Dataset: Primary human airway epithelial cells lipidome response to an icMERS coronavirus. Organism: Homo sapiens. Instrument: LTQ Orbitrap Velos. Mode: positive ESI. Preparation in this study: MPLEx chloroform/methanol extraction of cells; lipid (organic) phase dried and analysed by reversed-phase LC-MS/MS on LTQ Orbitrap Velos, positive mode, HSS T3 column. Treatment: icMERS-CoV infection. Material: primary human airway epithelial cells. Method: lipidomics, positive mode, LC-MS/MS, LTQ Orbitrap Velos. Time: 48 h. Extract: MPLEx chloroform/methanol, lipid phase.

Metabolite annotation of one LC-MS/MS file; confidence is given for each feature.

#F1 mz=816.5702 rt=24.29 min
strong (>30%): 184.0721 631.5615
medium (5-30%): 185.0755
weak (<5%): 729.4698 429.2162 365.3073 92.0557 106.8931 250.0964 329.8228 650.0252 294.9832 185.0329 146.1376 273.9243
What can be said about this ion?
PS 38:2, C44H82NO10P, [M+H]+; phosphatidylserine by its class-specific fragments.
Fragment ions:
  631.5615 C41H75O4+

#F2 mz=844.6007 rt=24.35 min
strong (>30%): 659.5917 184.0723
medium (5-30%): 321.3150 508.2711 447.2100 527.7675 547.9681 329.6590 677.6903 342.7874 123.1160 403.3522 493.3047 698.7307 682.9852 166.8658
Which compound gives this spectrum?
Level 3: PS 40:2 | C46H86NO10P | [M+H]+.
Fragment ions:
  659.5917 C43H79O4+
  321.3150 C22H41O+
  123.1160 C9H15+

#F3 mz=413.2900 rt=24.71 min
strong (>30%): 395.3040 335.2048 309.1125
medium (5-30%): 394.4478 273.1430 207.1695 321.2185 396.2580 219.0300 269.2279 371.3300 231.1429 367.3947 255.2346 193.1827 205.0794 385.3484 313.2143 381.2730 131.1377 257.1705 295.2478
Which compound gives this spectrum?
Not annotated.

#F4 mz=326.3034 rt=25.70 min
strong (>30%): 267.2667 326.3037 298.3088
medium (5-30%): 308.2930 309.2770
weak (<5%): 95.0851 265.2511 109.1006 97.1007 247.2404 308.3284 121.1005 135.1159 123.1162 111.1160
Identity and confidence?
Likely formula C20H39NO2 ([M+H]+, ion C20H40NO2+).
Structure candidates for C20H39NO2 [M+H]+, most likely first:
  N-(2-oxoethyl)octadecanamide, CCCCCCCCCCCCCCCCCC(=O)NCC=O 0.21
  not listed 0.79
Fragment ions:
  326.3037 precursor
  309.2770 C20H37O2+
  308.2930 C20H38NO+
  298.3088 C19H40NO+
  267.2667 C18H35O+
  95.0851 C7H11+

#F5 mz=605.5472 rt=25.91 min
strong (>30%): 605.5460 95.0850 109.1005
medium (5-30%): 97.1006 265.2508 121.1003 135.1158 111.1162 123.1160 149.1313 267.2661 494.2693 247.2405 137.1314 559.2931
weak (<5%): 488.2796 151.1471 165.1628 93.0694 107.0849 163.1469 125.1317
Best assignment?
Likely formula C39H74O5 ([M+H-H2O]+, ion C39H73O4+). Likely class: Glycerolipids.
Fragment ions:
  605.5460 precursor
  267.2661 C18H35O+
  265.2508 C18H33O+
  247.2405 C18H31+
  165.1628 C12H21+
  163.1469 C12H19+
  151.1471 C11H19+
  149.1313 C11H17+
  137.1314 C10H17+
  135.1158 C10H15+
  125.1317 C9H17+
  123.1160 C9H15+
  121.1003 C9H13+
  111.1162 C8H15+
  109.1005 C8H13+
  107.0849 C8H11+
  97.1006 C7H13+
  95.0850 C7H11+
  93.0694 C7H9+

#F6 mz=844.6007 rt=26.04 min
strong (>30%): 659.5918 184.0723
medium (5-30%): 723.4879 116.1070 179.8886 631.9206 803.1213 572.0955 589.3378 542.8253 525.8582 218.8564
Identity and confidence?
phosphatidylserine; PS 40:2; C46H86NO10P; [M+H]+.
Fragment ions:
  659.5918 C43H79O4+
  116.1070 C6H14NO+

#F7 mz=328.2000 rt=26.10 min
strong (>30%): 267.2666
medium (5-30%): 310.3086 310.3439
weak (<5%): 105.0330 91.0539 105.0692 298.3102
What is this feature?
Unknown.

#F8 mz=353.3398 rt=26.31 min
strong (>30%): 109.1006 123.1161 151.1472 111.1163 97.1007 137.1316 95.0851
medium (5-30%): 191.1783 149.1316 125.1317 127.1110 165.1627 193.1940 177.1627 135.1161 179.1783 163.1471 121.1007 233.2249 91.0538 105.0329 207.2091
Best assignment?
Likely formula C23H44O2 ([M+H]+, ion C23H45O2+).
Fragment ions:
  207.2091 C15H27+
  193.1940 C14H25+
  191.1783 C14H23+
  179.1783 C13H23+
  177.1627 C13H21+
  165.1627 C12H21+
  163.1471 C12H19+
  151.1472 C11H19+
  149.1316 C11H17+
  137.1316 C10H17+
  135.1161 C10H15+
  127.1110 C8H15O+
  125.1317 C9H17+
  123.1161 C9H15+
  121.1007 C9H13+
  111.1163 C8H15+
  109.1006 C8H13+
  97.1007 C7H13+
  95.0851 C7H11+
  91.0538 C7H7+

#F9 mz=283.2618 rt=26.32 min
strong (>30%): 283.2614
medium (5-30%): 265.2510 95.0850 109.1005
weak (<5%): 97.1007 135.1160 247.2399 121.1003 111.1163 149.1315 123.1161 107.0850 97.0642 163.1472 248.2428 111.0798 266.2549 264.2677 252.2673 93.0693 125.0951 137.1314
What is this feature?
Likely formula C18H34O2 ([M+H]+, ion C18H35O2+).
Fragment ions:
  283.2614 precursor
  265.2510 C18H33O+
  247.2399 C18H31+
  149.1315 C11H17+
  137.1314 C10H17+
  135.1160 C10H15+
  125.0951 C8H13O+
  123.1161 C9H15+
  121.1003 C9H13+
  111.1163 C8H15+
  111.0798 C7H11O+
  109.1005 C8H13+
  107.0850 C8H11+
  97.1007 C7H13+
  97.0642 C6H9O+
  95.0850 C7H11+
  93.0693 C7H9+

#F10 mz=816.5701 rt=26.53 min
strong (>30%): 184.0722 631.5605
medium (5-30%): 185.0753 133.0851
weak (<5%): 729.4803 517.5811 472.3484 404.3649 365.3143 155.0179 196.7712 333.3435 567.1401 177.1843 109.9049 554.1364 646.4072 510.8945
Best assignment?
[M+H]+ of PS 38:2, C44H82NO10P (rule-based lipid annotation).
Fragment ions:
  631.5605 C41H75O4+

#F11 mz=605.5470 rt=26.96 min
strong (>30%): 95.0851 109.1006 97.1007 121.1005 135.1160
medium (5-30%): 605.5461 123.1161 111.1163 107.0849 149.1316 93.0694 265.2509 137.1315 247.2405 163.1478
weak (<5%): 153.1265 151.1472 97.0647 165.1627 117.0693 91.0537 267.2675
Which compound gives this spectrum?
Ion formula C39H73O4+; adduct and structure open.
Fragment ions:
  605.5461 precursor
  265.2509 C18H33O+
  247.2405 C18H31+
  163.1478 C12H19+
  153.1265 C10H17O+
  151.1472 C11H19+
  149.1316 C11H17+
  137.1315 C10H17+
  135.1160 C10H15+
  123.1161 C9H15+
  121.1005 C9H13+
  111.1163 C8H15+
  109.1006 C8H13+
  107.0849 C8H11+
  97.1007 C7H13+
  97.0647 C6H9O+
  95.0851 C7H11+
  93.0694 C7H9+

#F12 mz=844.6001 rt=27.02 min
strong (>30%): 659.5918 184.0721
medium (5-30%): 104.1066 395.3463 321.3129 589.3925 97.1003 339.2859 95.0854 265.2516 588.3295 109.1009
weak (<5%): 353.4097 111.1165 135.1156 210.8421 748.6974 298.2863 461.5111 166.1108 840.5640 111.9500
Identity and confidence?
phosphatidylserine; PS 40:2; C46H86NO10P; [M+H]+.
Fragment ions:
  659.5918 C43H79O4+
  588.3295 C29H51NO9P+
  339.2859 C21H39O3+
  321.3129 C22H41O+
  265.2516 C18H33O+
  111.1165 C8H15+
  109.1009 C8H13+
  97.1003 C7H13+
  95.0854 C7H11+

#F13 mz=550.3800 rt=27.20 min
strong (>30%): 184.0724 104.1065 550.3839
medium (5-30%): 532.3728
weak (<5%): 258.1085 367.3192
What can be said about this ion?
Lipid LPC 20:1 (C28H56NO7P, [M+H]+); chains and positions are not fixed.
Fragment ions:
  550.3839 precursor
  532.3728 C28H55NO6P+
  184.0724 C5H15NO4P+
  104.1065 C5H14NO+

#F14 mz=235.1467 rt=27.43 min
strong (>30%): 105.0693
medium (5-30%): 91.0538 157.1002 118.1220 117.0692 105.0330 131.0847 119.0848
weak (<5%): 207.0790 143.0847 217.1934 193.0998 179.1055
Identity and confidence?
Ion formula C18H19+; adduct and structure open.
Fragment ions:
  157.1002 C12H13+
  131.0847 C10H11+
  119.0848 C9H11+
  117.0692 C9H9+
  105.0693 C8H9+
  91.0538 C7H7+

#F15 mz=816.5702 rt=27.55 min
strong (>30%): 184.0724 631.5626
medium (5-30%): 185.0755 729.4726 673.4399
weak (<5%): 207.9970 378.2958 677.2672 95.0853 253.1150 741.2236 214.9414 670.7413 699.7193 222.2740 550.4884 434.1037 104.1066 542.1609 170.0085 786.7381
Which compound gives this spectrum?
Fragments are those of a phosphatidylserine. Mass fits PS 38:2, C44H82NO10P, as [M+H]+.
Fragment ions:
  673.4399 C36H66O9P+
  631.5626 C41H75O4+

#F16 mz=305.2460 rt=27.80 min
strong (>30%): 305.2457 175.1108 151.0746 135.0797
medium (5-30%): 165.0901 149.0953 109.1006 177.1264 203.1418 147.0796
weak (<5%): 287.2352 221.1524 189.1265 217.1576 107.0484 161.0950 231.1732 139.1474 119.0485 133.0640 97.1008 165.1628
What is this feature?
Ion formula C20H33O2+; adduct and structure open.
Fragment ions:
  305.2457 precursor
  287.2352 C20H31O+
  221.1524 C14H21O2+
  203.1418 C14H19O+
  189.1265 C13H17O+
  177.1264 C12H17O+
  175.1108 C12H15O+
  165.0901 C10H13O2+
  151.0746 C9H11O2+
  149.0953 C10H13O+
  147.0796 C10H11O+
  135.0797 C9H11O+
  109.1006 C8H13+

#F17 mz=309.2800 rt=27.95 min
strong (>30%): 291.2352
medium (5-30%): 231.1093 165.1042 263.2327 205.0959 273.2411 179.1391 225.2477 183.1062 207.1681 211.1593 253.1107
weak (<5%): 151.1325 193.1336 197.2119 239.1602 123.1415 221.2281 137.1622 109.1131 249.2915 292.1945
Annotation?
No annotation.

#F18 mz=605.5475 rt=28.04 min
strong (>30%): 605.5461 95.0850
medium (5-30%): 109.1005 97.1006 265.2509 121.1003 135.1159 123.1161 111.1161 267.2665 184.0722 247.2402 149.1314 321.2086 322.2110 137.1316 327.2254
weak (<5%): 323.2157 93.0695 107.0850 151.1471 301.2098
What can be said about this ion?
Likely formula C39H74O5 ([M+H-H2O]+, ion C39H73O4+). Likely class: Glycerolipids.
Fragment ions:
  605.5461 precursor
  267.2665 C18H35O+
  265.2509 C18H33O+
  247.2402 C18H31+
  184.0722 C9H12O4+•
  151.1471 C11H19+
  149.1314 C11H17+
  137.1316 C10H17+
  135.1159 C10H15+
  123.1161 C9H15+
  121.1003 C9H13+
  111.1161 C8H15+
  109.1005 C8H13+
  107.0850 C8H11+
  97.1006 C7H13+
  95.0850 C7H11+
  93.0695 C7H9+

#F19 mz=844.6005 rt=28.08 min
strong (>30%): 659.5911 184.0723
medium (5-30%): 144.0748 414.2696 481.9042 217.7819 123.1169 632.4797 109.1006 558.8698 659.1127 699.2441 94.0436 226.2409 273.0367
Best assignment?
phosphatidylserine; PS 40:2; C46H86NO10P; [M+H]+.
Fragment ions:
  659.5911 C43H79O4+
  123.1169 C9H15+
  109.1006 C8H13+

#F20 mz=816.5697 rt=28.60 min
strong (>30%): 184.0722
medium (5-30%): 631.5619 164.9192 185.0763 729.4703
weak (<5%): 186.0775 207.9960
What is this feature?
Lipid PS 38:2 (C44H82NO10P, [M+H]+); chains and positions are not fixed.
Fragment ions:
  631.5619 C41H75O4+
  184.0722 C5H15NO4P+

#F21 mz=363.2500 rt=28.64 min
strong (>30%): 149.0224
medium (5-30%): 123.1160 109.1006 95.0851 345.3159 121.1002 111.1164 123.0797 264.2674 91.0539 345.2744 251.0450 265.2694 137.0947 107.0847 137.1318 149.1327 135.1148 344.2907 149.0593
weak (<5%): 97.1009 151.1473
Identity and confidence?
Likely formula C22H34O4 ([M+H]+, ion C22H35O4+).
Fragment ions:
  151.1473 C11H19+
  149.0593 C9H9O2+
  149.0224 C8H5O3+
  137.1318 C10H17+
  137.0947 C9H13O+
  123.1160 C9H15+
  123.0797 C8H11O+
  121.1002 C9H13+
  111.1164 C8H15+
  109.1006 C8H13+
  107.0847 C8H11+
  97.1009 C7H13+
  95.0851 C7H11+
  91.0539 C7H7+

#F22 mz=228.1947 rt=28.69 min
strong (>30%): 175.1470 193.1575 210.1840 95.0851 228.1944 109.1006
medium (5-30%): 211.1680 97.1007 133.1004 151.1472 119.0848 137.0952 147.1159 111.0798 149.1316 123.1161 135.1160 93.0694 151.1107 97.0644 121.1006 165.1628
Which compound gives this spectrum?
Ion formula C13H26NO2+; adduct and structure open.
Fragment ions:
  228.1944 precursor
  211.1680 C13H23O2+
  210.1840 C13H24NO+
  193.1575 C13H21O+
  175.1470 C13H19+
  165.1628 C12H21+
  151.1472 C11H19+
  151.1107 C10H15O+
  149.1316 C11H17+
  147.1159 C11H15+
  135.1160 C10H15+
  133.1004 C10H13+
  123.1161 C9H15+
  121.1006 C9H13+
  119.0848 C9H11+
  111.0798 C7H11O+
  109.1006 C8H13+
  97.1007 C7H13+
  97.0644 C6H9O+
  95.0851 C7H11+
  93.0694 C7H9+

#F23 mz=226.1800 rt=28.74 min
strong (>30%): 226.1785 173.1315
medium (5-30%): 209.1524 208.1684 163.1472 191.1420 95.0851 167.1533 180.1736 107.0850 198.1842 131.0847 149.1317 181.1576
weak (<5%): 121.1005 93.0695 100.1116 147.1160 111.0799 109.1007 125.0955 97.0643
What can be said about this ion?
Ion formula C13H24NO2+; adduct and structure open.
Fragment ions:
  226.1785 precursor
  209.1524 C13H21O2+
  208.1684 C13H22NO+
  198.1842 C12H24NO+
  191.1420 C13H19O+
  181.1576 C12H21O+
  180.1736 C12H22N+
  173.1315 C13H17+
  163.1472 C12H19+
  149.1317 C11H17+
  147.1160 C11H15+
  131.0847 C10H11+
  125.0955 C8H13O+
  121.1005 C9H13+
  111.0799 C7H11O+
  109.1007 C8H13+
  107.0850 C8H11+
  100.1116 C6H14N+
  97.0643 C6H9O+
  95.0851 C7H11+
  93.0695 C7H9+

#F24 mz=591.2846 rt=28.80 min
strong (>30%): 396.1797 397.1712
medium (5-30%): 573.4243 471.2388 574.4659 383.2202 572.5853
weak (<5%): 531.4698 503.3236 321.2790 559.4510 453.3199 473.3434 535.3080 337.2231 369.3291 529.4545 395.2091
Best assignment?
Not annotated.

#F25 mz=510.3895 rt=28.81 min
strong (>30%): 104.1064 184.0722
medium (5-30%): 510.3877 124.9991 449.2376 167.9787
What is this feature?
Lipid LPC O-18:0 (C26H56NO6P, [M+H]+), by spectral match.
Fragment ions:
  510.3877 precursor
  184.0722 C5H15NO4P+
  124.9991 C2H6O4P+
  104.1064 C5H14NO+
